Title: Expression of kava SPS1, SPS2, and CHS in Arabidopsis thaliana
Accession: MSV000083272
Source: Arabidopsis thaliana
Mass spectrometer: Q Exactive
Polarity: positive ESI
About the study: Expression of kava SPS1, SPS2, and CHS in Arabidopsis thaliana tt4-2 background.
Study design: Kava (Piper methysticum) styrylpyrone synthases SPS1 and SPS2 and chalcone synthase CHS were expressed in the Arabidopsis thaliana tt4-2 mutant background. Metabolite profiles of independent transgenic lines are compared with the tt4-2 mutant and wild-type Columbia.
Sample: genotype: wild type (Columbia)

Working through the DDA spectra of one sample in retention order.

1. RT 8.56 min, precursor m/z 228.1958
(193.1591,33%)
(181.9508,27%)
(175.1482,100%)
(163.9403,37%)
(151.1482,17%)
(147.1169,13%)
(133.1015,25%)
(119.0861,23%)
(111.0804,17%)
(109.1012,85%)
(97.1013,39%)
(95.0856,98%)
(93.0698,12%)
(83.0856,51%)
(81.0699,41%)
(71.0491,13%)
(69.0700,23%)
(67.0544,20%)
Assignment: Composition C13H26NO2+; not identified further. Class: Fatty Acyls.
Assigned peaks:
67.0544: C5H7+
69.0700: C5H9+
71.0491: C4H7O+
81.0699: C6H9+
83.0856: C6H11+
93.0698: C7H9+
95.0856: C7H11+
97.1013: C7H13+
109.1012: C8H13+
111.0804: C7H11O+
119.0861: C9H11+
133.1015: C10H13+ (C3H13NO2 lost)
147.1169: C11H15+ (C2H11NO2 lost)
151.1482: C11H19+ (C2H7NO2 lost)
175.1482: C13H19+ (2 H2O + NH3 lost)
193.1591: C13H21O+ (H2O + NH3 lost)

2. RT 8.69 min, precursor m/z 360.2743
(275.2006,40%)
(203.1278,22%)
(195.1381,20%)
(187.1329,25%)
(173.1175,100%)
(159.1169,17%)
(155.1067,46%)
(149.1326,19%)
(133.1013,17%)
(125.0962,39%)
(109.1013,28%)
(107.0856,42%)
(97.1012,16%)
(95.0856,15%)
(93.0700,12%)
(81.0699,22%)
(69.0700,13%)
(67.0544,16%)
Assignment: Composition C19H38NO5+; not identified further.
Assigned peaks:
67.0544: C5H7+
69.0700: C5H9+
81.0699: C6H9+
93.0700: C7H9+
95.0856: C7H11+
97.1012: C7H13+
107.0856: C8H11+
109.1013: C8H13+
125.0962: C8H13O+
133.1013: C10H13+
149.1326: C11H17+
155.1067: C9H15O2+
159.1169: C12H15+
173.1175: C9H17O3+
187.1329: C10H19O3+
195.1381: C12H19O2+
203.1278: C10H19O4+
275.2006: C18H27O2+ (CH11NO3 lost)

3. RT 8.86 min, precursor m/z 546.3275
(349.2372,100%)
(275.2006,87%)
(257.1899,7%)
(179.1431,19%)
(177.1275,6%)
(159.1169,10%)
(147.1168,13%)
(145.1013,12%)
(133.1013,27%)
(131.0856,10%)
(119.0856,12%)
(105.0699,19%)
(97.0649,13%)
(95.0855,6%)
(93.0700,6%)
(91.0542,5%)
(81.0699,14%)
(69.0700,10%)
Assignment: C27H48NO10+; most likely C27H44O10 as [M+NH4]+. No structure assigned.
Assigned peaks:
69.0700: C5H9+
81.0699: C6H9+
91.0542: C7H7+
93.0700: C7H9+
95.0855: C7H11+
97.0649: C6H9O+
105.0699: C8H9+
119.0856: C9H11+
131.0856: C10H11+
133.1013: C10H13+
145.1013: C11H13+
147.1168: C11H15+
159.1169: C12H15+
177.1275: C12H17O+
179.1431: C12H19O+
257.1899: C18H25O+
275.2006: C18H27O2+
349.2372: C21H33O4+

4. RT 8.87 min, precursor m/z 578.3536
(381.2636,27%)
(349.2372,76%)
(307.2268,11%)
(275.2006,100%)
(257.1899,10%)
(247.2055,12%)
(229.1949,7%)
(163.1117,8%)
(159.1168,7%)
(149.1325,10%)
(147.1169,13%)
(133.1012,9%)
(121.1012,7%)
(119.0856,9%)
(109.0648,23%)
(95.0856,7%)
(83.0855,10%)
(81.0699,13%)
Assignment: C28H52NO11+; most likely C28H48O11 as [M+NH4]+. No structure assigned.
Assigned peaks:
81.0699: C6H9+
83.0855: C6H11+
95.0856: C7H11+
109.0648: C7H9O+
119.0856: C9H11+
121.1012: C9H13+
133.1012: C10H13+
147.1169: C11H15+
149.1325: C11H17+
159.1168: C12H15+
163.1117: C11H15O+
229.1949: C17H25+
247.2055: C17H27O+
257.1899: C18H25O+
275.2006: C18H27O2+
307.2268: C19H31O3+
381.2636: C22H37O5+

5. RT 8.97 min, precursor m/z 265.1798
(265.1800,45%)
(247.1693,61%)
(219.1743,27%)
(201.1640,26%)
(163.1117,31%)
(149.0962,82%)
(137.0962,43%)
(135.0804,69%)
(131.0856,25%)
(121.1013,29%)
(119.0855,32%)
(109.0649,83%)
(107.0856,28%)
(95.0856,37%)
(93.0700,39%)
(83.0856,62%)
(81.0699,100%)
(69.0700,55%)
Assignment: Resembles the [M+H-H2O]+ spectrum of FA 18:3;O2 (m/z 293.2111); the precursor differs by -C2H4. Ion formula C16H25O3+. Treat the relationship as a lead only.
Assigned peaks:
69.0700: C5H9+
81.0699: C6H9+
83.0856: C6H11+
93.0700: C7H9+
95.0856: C7H11+
107.0856: C8H11+
109.0649: C7H9O+
119.0855: C9H11+
121.1013: C9H13+
131.0856: C10H11+
135.0804: C9H11O+
137.0962: C9H13O+
149.0962: C10H13O+
163.1117: C11H15O+
247.1693: C16H23O2+ (H2O lost)
265.1800: C16H25O3+ precursor

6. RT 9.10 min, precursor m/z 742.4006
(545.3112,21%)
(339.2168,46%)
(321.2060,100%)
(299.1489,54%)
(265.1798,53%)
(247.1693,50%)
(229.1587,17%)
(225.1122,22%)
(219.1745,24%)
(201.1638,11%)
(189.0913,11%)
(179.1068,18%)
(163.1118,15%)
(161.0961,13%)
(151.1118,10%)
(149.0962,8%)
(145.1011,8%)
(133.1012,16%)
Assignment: C37H60NO14+; most likely C37H56O14 as [M+NH4]+. No structure assigned.
Assigned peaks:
133.1012: C10H13+
145.1011: C11H13+
149.0962: C10H13O+
151.1118: C10H15O+
161.0961: C11H13O+
163.1118: C11H15O+
179.1068: C11H15O2+
189.0913: C12H13O2+
201.1638: C15H21+
219.1745: C15H23O+
225.1122: C12H17O4+
229.1587: C16H21O+
247.1693: C16H23O2+
265.1798: C16H25O3+
299.1489: C15H23O6+
321.2060: C19H29O4+
339.2168: C19H31O5+
545.3112: C31H45O8+

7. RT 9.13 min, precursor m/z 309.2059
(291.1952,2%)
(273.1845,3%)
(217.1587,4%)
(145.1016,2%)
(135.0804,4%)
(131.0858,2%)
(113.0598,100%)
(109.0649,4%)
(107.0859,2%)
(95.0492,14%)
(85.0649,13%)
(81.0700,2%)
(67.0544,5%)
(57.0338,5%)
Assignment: Composition C18H29O4+; not identified further.
Assigned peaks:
57.0338: C3H5O+
67.0544: C5H7+
85.0649: C5H9O+
95.0492: C6H7O+
113.0598: C6H9O2+
135.0804: C9H11O+
217.1587: C15H21O+ (C3H8O3 lost)

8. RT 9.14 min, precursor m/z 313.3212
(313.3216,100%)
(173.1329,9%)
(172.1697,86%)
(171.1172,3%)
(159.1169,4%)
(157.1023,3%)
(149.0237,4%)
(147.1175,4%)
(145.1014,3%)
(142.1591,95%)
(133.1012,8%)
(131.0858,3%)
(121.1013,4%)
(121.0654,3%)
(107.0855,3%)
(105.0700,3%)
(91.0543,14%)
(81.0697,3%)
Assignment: C19H41N2O+; most likely C19H40N2O as [M+H]+. No structure assigned. Class: Carboxylic acids and derivatives.
Assigned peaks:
91.0543: C7H7+
121.1013: C9H13+
133.1012: C10H13+
142.1591: C9H20N+
147.1175: C11H15+
172.1697: C10H22NO+
313.3216: C19H41N2O+ precursor

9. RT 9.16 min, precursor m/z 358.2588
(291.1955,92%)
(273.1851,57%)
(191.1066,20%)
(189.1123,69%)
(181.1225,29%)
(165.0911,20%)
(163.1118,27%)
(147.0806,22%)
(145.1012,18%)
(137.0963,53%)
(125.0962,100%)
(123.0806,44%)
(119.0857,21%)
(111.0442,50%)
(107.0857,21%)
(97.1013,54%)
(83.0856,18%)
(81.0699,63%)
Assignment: Composition C19H36NO5+; not identified further.
Assigned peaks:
81.0699: C6H9+
83.0856: C6H11+
97.1013: C7H13+
107.0857: C8H11+
111.0442: C6H7O2+
119.0857: C9H11+
123.0806: C8H11O+
125.0962: C8H13O+
137.0963: C9H13O+
145.1012: C11H13+
147.0806: C10H11O+
163.1118: C11H15O+
165.0911: C10H13O2+
181.1225: C11H17O2+
189.1123: C9H17O4+
191.1066: C12H15O2+
273.1851: C18H25O2+ (CH11NO3 lost)
291.1955: C18H27O3+ (CH9NO2 lost)

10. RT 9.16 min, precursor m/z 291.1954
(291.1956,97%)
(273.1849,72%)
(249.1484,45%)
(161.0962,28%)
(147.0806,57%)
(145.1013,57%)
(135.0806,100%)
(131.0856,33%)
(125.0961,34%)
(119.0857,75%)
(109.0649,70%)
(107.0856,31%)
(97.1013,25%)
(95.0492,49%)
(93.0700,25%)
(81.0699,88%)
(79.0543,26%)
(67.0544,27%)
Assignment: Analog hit: FA 18:2;O3 | [M+H-2H2O]+ | delta -2.0157 | -H2. Ion formula C18H27O3+. The link is tentative. Possibly an in-source product of 9.
Assigned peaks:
67.0544: C5H7+
79.0543: C6H7+
81.0699: C6H9+
93.0700: C7H9+
95.0492: C6H7O+
97.1013: C7H13+
107.0856: C8H11+
109.0649: C7H9O+
119.0857: C9H11+
125.0961: C8H13O+
131.0856: C10H11+
135.0806: C9H11O+
145.1013: C11H13+
147.0806: C10H11O+
161.0962: C11H13O+
273.1849: C18H25O2+ (H2O lost)
291.1956: C18H27O3+ precursor

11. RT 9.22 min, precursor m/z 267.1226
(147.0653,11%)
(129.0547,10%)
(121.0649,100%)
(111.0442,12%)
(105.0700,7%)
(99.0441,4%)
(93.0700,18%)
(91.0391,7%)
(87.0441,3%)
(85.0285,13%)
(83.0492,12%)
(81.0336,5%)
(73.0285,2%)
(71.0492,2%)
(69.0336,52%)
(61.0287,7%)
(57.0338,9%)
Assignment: Composition C14H19O5+; not identified further.
Assigned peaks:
57.0338: C3H5O+
61.0287: C2H5O2+
69.0336: C4H5O+
81.0336: C5H5O+
83.0492: C5H7O+
85.0285: C4H5O2+
91.0391: C3H7O3+
93.0700: C7H9+
105.0700: C8H9+
111.0442: C6H7O2+
121.0649: C8H9O+
129.0547: C6H9O3+
147.0653: C6H11O4+

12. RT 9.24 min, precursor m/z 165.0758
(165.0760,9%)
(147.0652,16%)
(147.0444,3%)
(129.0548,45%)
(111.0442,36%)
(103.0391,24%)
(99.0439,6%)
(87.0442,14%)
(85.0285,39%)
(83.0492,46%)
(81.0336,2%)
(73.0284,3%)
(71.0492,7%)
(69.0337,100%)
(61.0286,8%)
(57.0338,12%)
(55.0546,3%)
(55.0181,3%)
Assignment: Composition C6H13O5+; not identified further. Class: Organooxygen compounds.
Assigned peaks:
57.0338: C3H5O+
61.0286: C2H5O2+
69.0337: C4H5O+ (C2H8O4 lost)
71.0492: C4H7O+ (C2H6O4 lost)
83.0492: C5H7O+ (CH6O4 lost)
85.0285: C4H5O2+ (C2H8O3 lost)
87.0442: C4H7O2+ (C2H6O3 lost)
99.0439: C5H7O2+ (CH6O3 lost)
103.0391: C4H7O3+ (C2H6O2 lost)
111.0442: C6H7O2+ (3 H2O lost)
129.0548: C6H9O3+ (2 H2O lost)
147.0652: C6H11O4+ (H2O lost)
165.0760: C6H13O5+ precursor

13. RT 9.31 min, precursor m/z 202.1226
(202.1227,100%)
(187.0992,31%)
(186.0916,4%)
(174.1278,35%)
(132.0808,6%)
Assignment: Composition C13H16NO+; not identified further.
Assigned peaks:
132.0808: C9H10N+ (C4H6O lost)
174.1278: C12H16N+ (CO lost)
186.0916: C12H12NO+ (CH4 lost)
187.0992: C12H13NO+•
202.1227: C13H16NO+ precursor

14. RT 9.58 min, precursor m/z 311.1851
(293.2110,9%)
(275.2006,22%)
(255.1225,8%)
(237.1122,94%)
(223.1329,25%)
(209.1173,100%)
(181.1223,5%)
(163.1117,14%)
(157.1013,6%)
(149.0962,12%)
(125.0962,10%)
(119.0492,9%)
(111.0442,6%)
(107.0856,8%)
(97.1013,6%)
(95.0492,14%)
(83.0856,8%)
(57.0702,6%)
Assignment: Tentative composition C17H27O5+.
Assigned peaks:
57.0702: C4H9+
83.0856: C6H11+
95.0492: C6H7O+
97.1013: C7H13+
107.0856: C8H11+
111.0442: C6H7O2+
119.0492: C8H7O+
125.0962: C8H13O+
149.0962: C10H13O+
157.1013: C12H13+
163.1117: C11H15O+
181.1223: C11H17O2+
209.1173: C12H17O3+
223.1329: C13H19O3+ (C4H8O2 lost)
237.1122: C13H17O4+ (C4H10O lost)
255.1225: C13H19O5+ (C4H8 lost)

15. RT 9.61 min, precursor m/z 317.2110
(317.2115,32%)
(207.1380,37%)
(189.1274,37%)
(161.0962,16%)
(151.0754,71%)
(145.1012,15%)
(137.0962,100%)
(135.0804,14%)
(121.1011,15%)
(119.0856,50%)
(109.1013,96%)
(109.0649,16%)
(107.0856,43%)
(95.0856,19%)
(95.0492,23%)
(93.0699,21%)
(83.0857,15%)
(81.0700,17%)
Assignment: Composition C20H29O3+; not identified further.
Assigned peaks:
81.0700: C6H9+
83.0857: C6H11+
93.0699: C7H9+
95.0492: C6H7O+
95.0856: C7H11+
107.0856: C8H11+
109.0649: C7H9O+
109.1013: C8H13+
119.0856: C9H11+
121.1011: C9H13+
135.0804: C9H11O+
137.0962: C9H13O+
145.1012: C11H13+
151.0754: C9H11O2+
161.0962: C11H13O+
189.1274: C13H17O+
207.1380: C13H19O2+
317.2115: C20H29O3+ precursor

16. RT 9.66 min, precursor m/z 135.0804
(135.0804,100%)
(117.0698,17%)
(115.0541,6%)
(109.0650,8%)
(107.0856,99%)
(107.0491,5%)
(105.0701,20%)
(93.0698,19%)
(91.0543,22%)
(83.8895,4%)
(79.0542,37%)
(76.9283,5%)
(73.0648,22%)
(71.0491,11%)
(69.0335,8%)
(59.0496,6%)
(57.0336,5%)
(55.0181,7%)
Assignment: Composition C9H11O+; not identified further.
Assigned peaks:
55.0181: C3H3O+ (C6H8 lost)
57.0336: C3H5O+ (C6H6 lost)
59.0496: C3H7O+ (C6H4 lost)
69.0335: C4H5O+ (C5H6 lost)
71.0491: C4H7O+ (C5H4 lost)
79.0542: C6H7+ (C3H4O lost)
91.0543: C7H7+ (C2H4O lost)
93.0698: C7H9+ (C2H2O lost)
105.0701: C8H9+ (CH2O lost)
107.0491: C7H7O+ (C2H4 lost)
107.0856: C8H11+ (CO lost)
109.0650: C7H9O+ (C2H2 lost)
117.0698: C9H9+ (H2O lost)
135.0804: C9H11O+ precursor

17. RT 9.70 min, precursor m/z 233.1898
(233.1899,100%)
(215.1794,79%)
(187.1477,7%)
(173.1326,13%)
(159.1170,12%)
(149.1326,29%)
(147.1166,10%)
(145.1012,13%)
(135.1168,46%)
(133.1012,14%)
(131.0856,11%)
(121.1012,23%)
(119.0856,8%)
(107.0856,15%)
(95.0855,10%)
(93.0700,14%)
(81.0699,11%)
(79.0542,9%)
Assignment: Composition C16H25O+; not identified further.
Assigned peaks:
79.0542: C6H7+
81.0699: C6H9+
93.0700: C7H9+
95.0855: C7H11+
107.0856: C8H11+
119.0856: C9H11+
121.1012: C9H13+
131.0856: C10H11+
133.1012: C10H13+
135.1168: C10H15+ (C6H10O lost)
145.1012: C11H13+ (C5H12O lost)
147.1166: C11H15+ (C5H10O lost)
149.1326: C11H17+ (C5H8O lost)
159.1170: C12H15+ (C4H10O lost)
173.1326: C13H17+ (C3H8O lost)
187.1477: C14H19+ (C2H6O lost)
215.1794: C16H23+ (H2O lost)
233.1899: C16H25O+ precursor

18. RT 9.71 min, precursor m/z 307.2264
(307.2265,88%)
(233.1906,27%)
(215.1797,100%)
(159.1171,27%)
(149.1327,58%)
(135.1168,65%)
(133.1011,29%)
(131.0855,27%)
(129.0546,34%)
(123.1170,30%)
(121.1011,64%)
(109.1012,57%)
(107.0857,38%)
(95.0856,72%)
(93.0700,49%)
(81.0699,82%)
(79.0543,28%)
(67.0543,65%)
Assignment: Composition C19H31O3+; not identified further.
Assigned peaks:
67.0543: C5H7+
79.0543: C6H7+
81.0699: C6H9+
93.0700: C7H9+
95.0856: C7H11+
107.0857: C8H11+
109.1012: C8H13+
121.1011: C9H13+
123.1170: C9H15+
129.0546: C6H9O3+
131.0855: C10H11+
133.1011: C10H13+
135.1168: C10H15+
149.1327: C11H17+
159.1171: C12H15+
215.1797: C16H23+ (C3H8O3 lost)
233.1906: C16H25O+ (C3H6O2 lost)
307.2265: C19H31O3+ precursor

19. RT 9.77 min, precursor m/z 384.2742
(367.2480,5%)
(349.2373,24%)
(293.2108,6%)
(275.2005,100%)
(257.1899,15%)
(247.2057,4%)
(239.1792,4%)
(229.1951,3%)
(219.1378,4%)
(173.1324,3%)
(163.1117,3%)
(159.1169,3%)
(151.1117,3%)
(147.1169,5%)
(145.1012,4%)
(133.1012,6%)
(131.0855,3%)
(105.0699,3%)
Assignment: Composition C21H38NO5+; not identified further.
Assigned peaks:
133.1012: C10H13+
145.1012: C11H13+
147.1169: C11H15+
247.2057: C17H27O+
257.1899: C18H25O+
275.2005: C18H27O2+
293.2108: C18H29O3+ (C3H9NO2 lost)
349.2373: C21H33O4+ (H2O + NH3 lost)
367.2480: C21H35O5+ (NH3 lost)

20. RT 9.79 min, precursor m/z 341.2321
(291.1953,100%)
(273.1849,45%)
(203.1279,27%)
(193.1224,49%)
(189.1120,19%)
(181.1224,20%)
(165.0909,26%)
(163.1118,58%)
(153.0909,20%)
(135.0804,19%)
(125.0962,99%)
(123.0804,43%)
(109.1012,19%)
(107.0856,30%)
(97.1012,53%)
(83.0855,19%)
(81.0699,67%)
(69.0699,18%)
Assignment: Composition C19H33O5+; not identified further.
Assigned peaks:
69.0699: C5H9+
81.0699: C6H9+
83.0855: C6H11+
97.1012: C7H13+
107.0856: C8H11+
109.1012: C8H13+
123.0804: C8H11O+
125.0962: C8H13O+
135.0804: C9H11O+
153.0909: C9H13O2+
163.1118: C11H15O+
165.0909: C10H13O2+
181.1224: C11H17O2+
189.1120: C9H17O4+
193.1224: C12H17O2+
203.1279: C10H19O4+
273.1849: C18H25O2+ (CH8O3 lost)
291.1953: C18H27O3+ (CH6O2 lost)

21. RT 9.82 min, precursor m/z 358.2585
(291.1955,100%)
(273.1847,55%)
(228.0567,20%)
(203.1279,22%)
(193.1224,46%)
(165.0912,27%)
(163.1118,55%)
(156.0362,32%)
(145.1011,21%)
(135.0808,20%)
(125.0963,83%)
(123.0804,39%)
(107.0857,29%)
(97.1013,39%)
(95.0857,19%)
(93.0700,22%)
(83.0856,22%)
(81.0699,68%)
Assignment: C19H36NO5+; most likely C19H32O5 as [M+NH4]+. No structure assigned.
Assigned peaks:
81.0699: C6H9+
83.0856: C6H11+
93.0700: C7H9+
95.0857: C7H11+
97.1013: C7H13+
107.0857: C8H11+
123.0804: C8H11O+
125.0963: C8H13O+
135.0808: C9H11O+
145.1011: C11H13+
163.1118: C11H15O+
165.0912: C10H13O2+
193.1224: C12H17O2+
203.1279: C10H19O4+
273.1847: C18H25O2+ (CH11NO3 lost)
291.1955: C18H27O3+ (CH9NO2 lost)

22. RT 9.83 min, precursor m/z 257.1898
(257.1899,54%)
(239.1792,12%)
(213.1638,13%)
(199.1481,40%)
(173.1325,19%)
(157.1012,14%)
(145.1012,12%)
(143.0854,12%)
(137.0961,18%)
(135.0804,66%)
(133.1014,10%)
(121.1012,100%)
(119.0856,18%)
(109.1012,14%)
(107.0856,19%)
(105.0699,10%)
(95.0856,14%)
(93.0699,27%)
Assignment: Composition C18H25O+; not identified further. Class: Prenol lipids.
Assigned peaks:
93.0699: C7H9+
95.0856: C7H11+
105.0699: C8H9+
107.0856: C8H11+
109.1012: C8H13+
119.0856: C9H11+
121.1012: C9H13+
133.1014: C10H13+
135.0804: C9H11O+
137.0961: C9H13O+
143.0854: C11H11+
145.1012: C11H13+
157.1012: C12H13+
173.1325: C13H17+ (C5H8O lost)
199.1481: C15H19+ (C3H6O lost)
213.1638: C16H21+ (C2H4O lost)
239.1792: C18H23+ (H2O lost)
257.1899: C18H25O+ precursor

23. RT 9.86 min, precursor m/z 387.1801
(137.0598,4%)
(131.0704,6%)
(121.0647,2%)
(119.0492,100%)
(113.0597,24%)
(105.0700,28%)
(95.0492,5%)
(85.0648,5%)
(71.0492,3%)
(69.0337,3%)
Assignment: Composition C22H27O6+; not identified further. Class: Benzene and substituted derivatives.
Assigned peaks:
85.0648: C5H9O+
95.0492: C6H7O+
105.0700: C8H9+
113.0597: C6H9O2+
119.0492: C8H7O+
131.0704: C6H11O3+

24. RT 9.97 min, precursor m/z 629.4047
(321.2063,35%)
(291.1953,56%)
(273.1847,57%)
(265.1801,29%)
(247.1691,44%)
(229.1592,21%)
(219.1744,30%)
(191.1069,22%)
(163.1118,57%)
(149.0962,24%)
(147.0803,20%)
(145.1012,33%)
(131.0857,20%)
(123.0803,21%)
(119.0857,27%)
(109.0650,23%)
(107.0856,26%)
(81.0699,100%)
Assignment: Composition C37H57O8+; not identified further.
Assigned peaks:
81.0699: C6H9+
107.0856: C8H11+
109.0650: C7H9O+
119.0857: C9H11+
123.0803: C8H11O+
131.0857: C10H11+
145.1012: C11H13+
147.0803: C10H11O+
149.0962: C10H13O+
163.1118: C11H15O+
191.1069: C12H15O2+
219.1744: C15H23O+
229.1592: C16H21O+
247.1691: C16H23O2+
265.1801: C16H25O3+
273.1847: C18H25O2+
291.1953: C18H27O3+
321.2063: C19H29O4+

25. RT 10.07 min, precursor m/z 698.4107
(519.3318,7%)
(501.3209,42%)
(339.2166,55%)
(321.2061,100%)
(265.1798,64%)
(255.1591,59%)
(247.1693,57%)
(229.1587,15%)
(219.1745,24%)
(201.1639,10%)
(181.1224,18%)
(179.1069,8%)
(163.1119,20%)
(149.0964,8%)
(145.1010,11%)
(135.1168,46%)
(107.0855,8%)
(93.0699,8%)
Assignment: C36H60NO12+; most likely C36H56O12 as [M+NH4]+. No structure assigned.
Assigned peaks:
93.0699: C7H9+
107.0855: C8H11+
135.1168: C10H15+
145.1010: C11H13+
149.0964: C10H13O+
163.1119: C11H15O+
179.1069: C11H15O2+
181.1224: C11H17O2+
201.1639: C15H21+
219.1745: C15H23O+
229.1587: C16H21O+
247.1693: C16H23O2+
255.1591: C14H23O4+
265.1798: C16H25O3+
321.2061: C19H29O4+
339.2166: C19H31O5+
501.3209: C30H45O6+
519.3318: C30H47O7+

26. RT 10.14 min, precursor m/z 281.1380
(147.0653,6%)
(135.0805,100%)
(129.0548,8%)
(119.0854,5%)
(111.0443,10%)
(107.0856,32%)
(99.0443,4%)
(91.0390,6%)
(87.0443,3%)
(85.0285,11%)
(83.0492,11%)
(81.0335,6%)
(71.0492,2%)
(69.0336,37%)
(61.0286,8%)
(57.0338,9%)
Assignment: Composition C15H21O5+; not identified further.
Possible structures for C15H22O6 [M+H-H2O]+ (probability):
0.27 Cc1ccc(C2OC(CO)C(O)C(C(O)CO)O2)cc1C
0.09 Cc1ccc(C2OCC(O)C(C(O)C(O)CO)O2)cc1C
0.07 Cc1ccc(C2OCC(O)C(C(O)C(O)CO)O2)c(C)c1
0.57 something else
Assigned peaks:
57.0338: C3H5O+
61.0286: C2H5O2+
69.0336: C4H5O+
81.0335: C5H5O+
83.0492: C5H7O+
85.0285: C4H5O2+
91.0390: C3H7O3+
107.0856: C8H11+
111.0443: C6H7O2+
119.0854: C9H11+
129.0548: C6H9O3+
135.0805: C9H11O+
147.0653: C6H11O4+

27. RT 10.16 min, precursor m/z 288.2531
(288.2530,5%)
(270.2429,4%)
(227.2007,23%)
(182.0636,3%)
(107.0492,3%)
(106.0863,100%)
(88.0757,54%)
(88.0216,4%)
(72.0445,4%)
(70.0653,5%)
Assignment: [M+H]+, C16H33NO3, CCCCCCCCCCCC(=O)N(CCO)CCO, Lauryl diethanolamide [level 2] Chain isomers are possible.
Assigned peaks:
70.0653: C4H8N+
88.0757: C4H10NO+
106.0863: C4H12NO2+
227.2007: C14H27O2+ (C2H7NO lost)
270.2429: C16H32NO2+ (H2O lost)
288.2530: C16H34NO3+ precursor

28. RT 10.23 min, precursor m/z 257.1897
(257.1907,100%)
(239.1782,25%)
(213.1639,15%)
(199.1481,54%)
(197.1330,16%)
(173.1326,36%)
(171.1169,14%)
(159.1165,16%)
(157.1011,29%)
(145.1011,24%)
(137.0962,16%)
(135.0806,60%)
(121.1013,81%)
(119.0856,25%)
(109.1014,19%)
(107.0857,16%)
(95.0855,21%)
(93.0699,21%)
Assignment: Composition C18H25O+; not identified further. Class: Prenol lipids.
Assigned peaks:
93.0699: C7H9+
95.0855: C7H11+
107.0857: C8H11+
109.1014: C8H13+
119.0856: C9H11+
121.1013: C9H13+
135.0806: C9H11O+
137.0962: C9H13O+
145.1011: C11H13+
157.1011: C12H13+
159.1165: C12H15+ (C6H10O lost)
171.1169: C13H15+ (C5H10O lost)
173.1326: C13H17+ (C5H8O lost)
197.1330: C15H17+ (C3H8O lost)
199.1481: C15H19+ (C3H6O lost)
213.1639: C16H21+ (C2H4O lost)
257.1907: C18H25O+ precursor

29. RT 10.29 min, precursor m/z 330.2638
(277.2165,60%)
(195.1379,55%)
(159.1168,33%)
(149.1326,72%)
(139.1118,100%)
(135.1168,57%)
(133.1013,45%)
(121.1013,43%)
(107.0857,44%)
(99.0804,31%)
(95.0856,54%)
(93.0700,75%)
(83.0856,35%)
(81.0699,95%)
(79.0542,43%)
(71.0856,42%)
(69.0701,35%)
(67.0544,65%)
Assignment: C18H36NO4+; most likely C18H32O4 as [M+NH4]+. No structure assigned. Class: Fatty Acyls.
Assigned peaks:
67.0544: C5H7+
69.0701: C5H9+
71.0856: C5H11+
79.0542: C6H7+
81.0699: C6H9+
83.0856: C6H11+
93.0700: C7H9+
95.0856: C7H11+
99.0804: C6H11O+
107.0857: C8H11+
121.1013: C9H13+
133.1013: C10H13+
135.1168: C10H15+
139.1118: C9H15O+
149.1326: C11H17+
159.1168: C12H15+
277.2165: C18H29O2+ (2 H2O + NH3 lost)
